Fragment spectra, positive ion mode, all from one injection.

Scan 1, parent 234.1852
84.081 <8> [C5H10N+]
120.081 <1>
121.065 <5> [C8H9O+]
141.103 <1>
147.080 <3> [C10H11O+ loss of C5H13N]
161.071 <2>
163.112 <17> [C11H15O+ loss of C4H9N]
175.112 <20> [C12H15O+ loss of C3H9N]
188.107 <1>
192.138 <3> [C12H18NO+ loss of C3H6]
210.951 <1>
216.102 <2>
217.159 <8> [C15H21O+ loss of NH3]
234.185 <100> [C15H24NO+ (precursor)]
ID: Ion C15H24NO+, likely [M+H]+ of C15H23NO; structure open. (p = 0.98). RT 149 s.

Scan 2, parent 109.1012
76.950 <1>
79.054 <8> [C6H7+ loss of C2H6]
81.070 <31> [C6H9+ loss of C2H4]
86.007 <14>
95.012 <1>
107.086 <5>
109.101 <100> [C8H13+ (precursor)]
ID: Ion formula C8H13+; adduct and structure open. (p = 1.00). RT 151 s.

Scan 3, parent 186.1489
79.054 <4> [C6H7+]
81.070 <100> [C6H9+]
84.960 <8>
85.065 <33> [C5H9O+]
91.054 <12> [C7H7+ loss of C3H13NO2]
105.070 <5> [C8H9+ loss of C2H11NO2]
107.086 <7> [C8H11+ loss of C2H9NO2]
109.101 <14> [C8H13+ loss of C2H7NO2]
123.117 <36> [C9H15+ loss of CH5NO2]
133.101 <33> [C10H13+ loss of 2 H2O + NH3]
151.112 <19> [C10H15O+ loss of H2O + NH3]
163.003 <4>
169.122 <13> [C10H17O2+ loss of NH3]
186.149 <12> [C10H20NO2+ (precursor)]
ID: Ion formula C10H20NO2+; adduct and structure open. (p = 1.00). RT 154 s.

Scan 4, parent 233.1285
84.960 <1>
111.055 <1>
113.071 <22> [C5H9N2O+]
114.055 <1>
120.081 <5> [C8H10N+]
131.049 <1>
131.086 <1>
162.091 <1>
176.939 <1>
187.087 <2> [C11H11N2O+ loss of C2H6O]
188.106 <1>
215.118 <35> [C13H15N2O+ loss of H2O]
216.102 <1>
233.128 <100> [C13H17N2O2+ (precursor)]
ID: Ion C13H17N2O2+, likely [M+H]+ of C13H16N2O2; structure open. (p = 0.73). RT 154 s.

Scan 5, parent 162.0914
84.960 <9>
102.970 <2>
103.054 <11> [C8H7+ loss of C2H5NO]
105.070 <5> [C8H9+ loss of C2H3NO]
117.070 <4>
120.081 <2>
131.049 <100> [C9H7O+ loss of CH5N]
134.060 <2>
144.081 <2>
145.065 <3>
162.091 <79> [C10H12NO+ (precursor)]
ID: Ion formula C10H12NO+; adduct and structure open. (p = 1.00). RT 155 s.

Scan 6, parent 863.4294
120.081 <100> [C8H10N+]
169.134 <58> [C9H17N2O+]
197.128 <76> [C10H17N2O2+]
199.108 <36> [C9H15N2O3+]
217.133 <92> [C13H17N2O+]
226.119 <32> [C10H16N3O3+]
227.102 <41> [C10H15N2O4+]
245.129 <90> [C14H17N2O2+]
258.108 <37> [C10H16N3O5+]
344.197 <31> [C19H26N3O3+]
373.172 <91>
392.197 <23>
491.265 <23>
863.428 <44> [C43H59N8O11+ (precursor)]
ID: Ion C43H59N8O11+, likely [M+H]+ of C43H58N8O11; structure open. Likely class: Peptidomimetics. (p = 0.97). RT 155 s.

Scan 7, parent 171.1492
83.086 <10> [C6H11+ loss of C3H8N2O]
84.044 <3>
86.097 <3> [C5H12N+ loss of C4H7NO]
88.953 <24>
89.071 <69> [C3H9N2O+ loss of C6H10]
93.070 <5> [C7H9+ loss of C2H10N2O]
100.112 <10> [C6H14N+ loss of C3H5NO]
106.963 <4>
111.080 <4> [C7H11O+ loss of C2H8N2]
124.974 <3>
126.055 <5>
147.969 <3>
153.091 <3>
171.149 <100> [C9H19N2O+ (precursor)]
ID: Ion C9H19N2O+, likely [M+H]+ of C9H18N2O; structure open. (p = 0.94). RT 158 s.
Chance of each structure for C9H18N2O [M+H]+: 0.14 2-amino-N-cyclohexylpropanamide, CC(N)C(=O)NC1CCCCC1; 0.06 1-Cyclohexyl-3-ethylurea, CCNC(=O)NC1CCCCC1; 0.80 other

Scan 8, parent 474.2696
81.070 <9> [C6H9+]
84.081 <7> [C5H10N+]
88.076 <2>
95.086 <2>
99.044 <4> [C5H7O2+]
115.039 <12> [C5H7O3+]
123.117 <25> [C9H15+]
128.107 <7> [C7H14NO+]
146.118 <9> [C7H16NO2+]
159.065 <9> [C7H11O4+]
220.118 <9> [C9H18NO5+]
260.149 <100> [C12H22NO5+]
286.165 <6> [C14H24NO5+]
474.270 <40> [C23H40NO9+ (precursor)]
ID: Ion C23H40NO9+, likely [M+H]+ of C23H39NO9; structure open. (p = 0.94). RT 159 s.
Chance of each structure for C23H39NO9 [M+H]+: 0.22 COC(=O)CCC(=O)OCCOCCN1C(C)(C)CC(OC(=O)CCC(=O)OC)CC1(C)C (in silico); 0.78 other

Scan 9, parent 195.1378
81.070 <26> [C6H9+]
93.070 <68> [C7H9+]
95.086 <53> [C7H11+]
107.085 <52> [C8H11+ loss of C4H8O2]
109.101 <73> [C8H13+ loss of C4H6O2]
111.080 <94> [C7H11O+ loss of C5H8O]
121.101 <27> [C9H13+ loss of C3H6O2]
125.096 <27> [C8H13O+ loss of C4H6O]
135.117 <89> [C10H15+ loss of C2H4O2]
139.075 <88> [C8H11O2+ loss of C4H8]
149.133 <100> [C11H17+ loss of CH2O2]
153.091 <26> [C9H13O2+ loss of C3H6]
177.127 <39> [C12H17O+ loss of H2O]
195.137 <43> [C12H19O2+ (precursor)]
ID: Ion formula C12H19O2+; adduct and structure open. (p = 1.00). RT 166 s.

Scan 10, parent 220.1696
105.070 <2>
121.065 <1>
147.080 <4> [C10H11O+ loss of C4H11N]
159.081 <7>
161.096 <100> [C11H13O+ loss of C3H9N]
171.091 <2>
175.111 <2>
177.127 <3>
185.132 <2>
203.143 <12> [C14H19O+ loss of NH3]
220.169 <98> [C14H22NO+ (precursor)]
ID: Ion formula C14H22NO+; adduct and structure open. (p = 1.00). RT 166 s.

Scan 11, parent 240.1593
83.086 <1>
84.081 <5> [C5H10N+]
93.070 <3>
95.086 <3>
97.065 <2>
109.101 <1>
111.080 <41> [C7H11O+]
139.075 <100> [C8H11O2+]
149.132 <4>
151.148 <7> [C11H19+ loss of C2H3NO3]
194.137 <2>
195.138 <95> [C12H19O2+ loss of CH3NO]
223.133 <6> [C13H19O3+ loss of NH3]
240.158 <8> [C13H22NO3+ (precursor)]
ID: Ion formula C13H22NO3+; adduct and structure open. (p = 0.99). RT 167 s.

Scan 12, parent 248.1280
113.059 <1>
114.063 <1>
135.080 <1>
145.065 <2>
161.060 <31> [C10H9O2+ loss of C4H9NO]
163.075 <8> [C10H11O2+ loss of C4H7NO]
164.071 <7> [C9H10NO2+ loss of C5H8O]
189.055 <39> [C11H9O3+ loss of C3H9N]
203.107 <100> [C13H15O2+ loss of CH3NO]
205.122 <2>
206.081 <29> [C11H12NO3+ loss of C3H6]
206.117 <7> [C12H16NO2+ loss of C2H2O]
231.102 <44> [C14H15O3+ loss of NH3]
248.128 <18> [C14H18NO3+ (precursor)]
ID: Ion formula C14H18NO3+; adduct and structure open. (p = 1.00). RT 171 s.

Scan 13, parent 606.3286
116.071 <47> [C5H10NO2+]
120.081 <100> [C8H10N+]
169.134 <48> [C9H17N2O+]
197.128 <63> [C10H17N2O2+]
217.134 <73> [C13H17N2O+]
245.128 <71> [C14H17N2O2+]
263.139 <33> [C14H19N2O3+]
267.149 <18> [C17H19N2O+]
344.197 <36> [C19H26N3O3+]
392.197 <40> [C23H26N3O3+]
463.270 <31> [C27H35N4O3+]
491.265 <35> [C28H35N4O4+]
507.261 <11> [C28H35N4O5+ loss of C5H9NO]
606.328 <24> [C33H44N5O6+ (precursor)]
ID: Ion C33H44N5O6+, likely [M+H]+ of C33H43N5O6; structure open. Likely class: Polypeptides. (p = 1.00). RT 172 s.
Chance of each structure for C33H43N5O6 [M+H]+: 0.22 CC(C)C(N)C(=O)N1CCCC1C(=O)NC(Cc1ccccc1)C(=O)NC(Cc1ccccc1)C(=O)N1CCCC1C(=O)O (in silico); 0.78 other

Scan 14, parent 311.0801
92.049 <3> [C6H6N+ (*c1ccc(N)cc1)]
108.044 <26> [C6H6NO+]
110.060 <1> [C6H8NO+]
127.050 <2> [C5H7N2O2+]
154.061 <2> [C6H8N3O2+ (*Nc1cc(OC)nc(OC)n1)]
155.069 <3>
156.011 <49> [C6H6NO2S+ (*S(=O)(=O)c1ccc(N)cc1)]
156.077 <56> [C6H10N3O2+ (*Nc1cc(OC)nc(OC)n1)]
173.058 <3>
218.023 <9> [C6H8N3O4S+ (*S(=O)(=O)Nc1cc(OC)nc(OC)n1)]
230.080 <3>
236.033 <1>
245.103 <18> [C12H13N4O2+ loss of H2O2S]
311.080 <100> [C12H15N4O4S+ (precursor)]
ID: [M+H]+, C12H14N4O4S, c1(NS(=O)(=O)c2ccc(N)cc2)cc(OC)nc(OC)n1, Sulfadimethoxine [level 2] Isomers are not excluded. RT 173 s.

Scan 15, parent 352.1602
86.097 <2>
87.044 <1>
99.044 <19> [C5H7O2+]
115.039 <17> [C5H7O3+]
159.065 <100> [C7H11O4+]
203.091 <2>
303.107 <3>
ID: Ion formula C14H26NO9+; adduct and structure open. Likely class: Carboxylic acids and derivatives. (p = 0.99). RT 175 s.

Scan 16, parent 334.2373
86.097 <3>
88.112 <2>
120.081 <16> [C8H10N+]
123.116 <3>
130.065 <100> [C9H8N+]
133.064 <9> [C9H9O+]
177.091 <21> [C11H13O2+]
194.117 <3>
219.149 <8>
221.099 <2>
234.149 <22> [C14H20NO2+]
235.181 <2>
273.741 <2>
334.239 <42> [C20H32NO3+ (precursor)]
ID: Ion formula probably C20H32NO3+. (p = 0.69). RT 176 s.

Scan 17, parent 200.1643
81.070 <100> [C6H9+]
85.065 <50> [C5H9O+]
91.054 <11> [C7H7+]
95.086 <98> [C7H11+]
99.080 <9> [C6H11O+]
105.070 <17> [C8H9+ loss of C3H13NO2]
119.085 <18> [C9H11+ loss of C2H11NO2]
121.101 <14> [C9H13+ loss of C2H9NO2]
123.117 <19> [C9H15+ loss of C2H7NO2]
137.133 <9> [C10H17+ loss of CH5NO2]
147.117 <61> [C11H15+ loss of 2 H2O + NH3]
165.127 <41> [C11H17O+ loss of H2O + NH3]
183.138 <20> [C11H19O2+ loss of NH3]
200.164 <12> [C11H22NO2+ (precursor)]
ID: Ion formula C11H22NO2+; adduct and structure open. (p = 0.96). RT 177 s.

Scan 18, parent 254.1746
101.095 <3>
119.086 <100> [C9H11+]
157.101 <8> [C12H13+ loss of C2H11NO3]
159.117 <27> [C12H15+ loss of C2H9NO3]
170.048 <4>
171.117 <8> [C13H15+ loss of CH9NO3]
172.045 <2>
173.132 <2>
183.117 <10> [C14H15+ loss of H9NO3]
201.127 <24> [C14H17O+ loss of 2 H2O + NH3]
219.137 <14> [C14H19O2+ loss of H2O + NH3]
236.137 <3>
236.167 <2>
ID: Ion C14H24NO3+, likely [M+NH4]+ of C14H20O3; structure open. (p = 0.96). RT 183 s.

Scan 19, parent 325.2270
84.081 <12> [C5H10N+]
86.096 <100> [C5H12N+]
91.054 <61> [C7H7+ benzyl/tropylium]
233.165 <47> [C14H21N2O+ loss of C7H8]
325.228 <57> [C21H29N2O+ (precursor)]
ID: C21H29N2O, seen as [M]+; assigned to Denatonium, CC[N+](CC)(CC(=O)Nc1c(C)cccc1C)Cc1ccccc1. Likely class: Carboxylic acids and derivatives. (p = 0.90). RT 189 s.
Chance of each structure for C21H29N2O [M]+: 0.90 Denatonium, CC[N+](CC)(CC(=O)Nc1c(C)cccc1C)Cc1ccccc1; 0.10 other

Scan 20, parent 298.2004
86.096 <18> [C5H12N+]
99.081 <4>
100.039 <3>
107.085 <3>
109.101 <40> [C8H13+]
113.880 <3>
115.039 <13> [C5H7O3+]
125.097 <3>
132.065 <6> [C5H10NO3+]
149.133 <5> [C11H17+]
167.143 <100> [C11H19O+]
233.931 <3>
263.164 <5> [C16H23O3+ loss of H2O + NH3]
298.200 <29> [C16H28NO4+ (precursor)]
ID: Ion formula probably C16H28NO4+. (p = 0.85). RT 190 s.

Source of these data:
Sample origin: Homo sapiens
Mass spectrometer: Q Exactive
Sample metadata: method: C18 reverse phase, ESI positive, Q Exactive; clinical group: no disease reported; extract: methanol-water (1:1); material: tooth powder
Study: phase2 1000 teeth
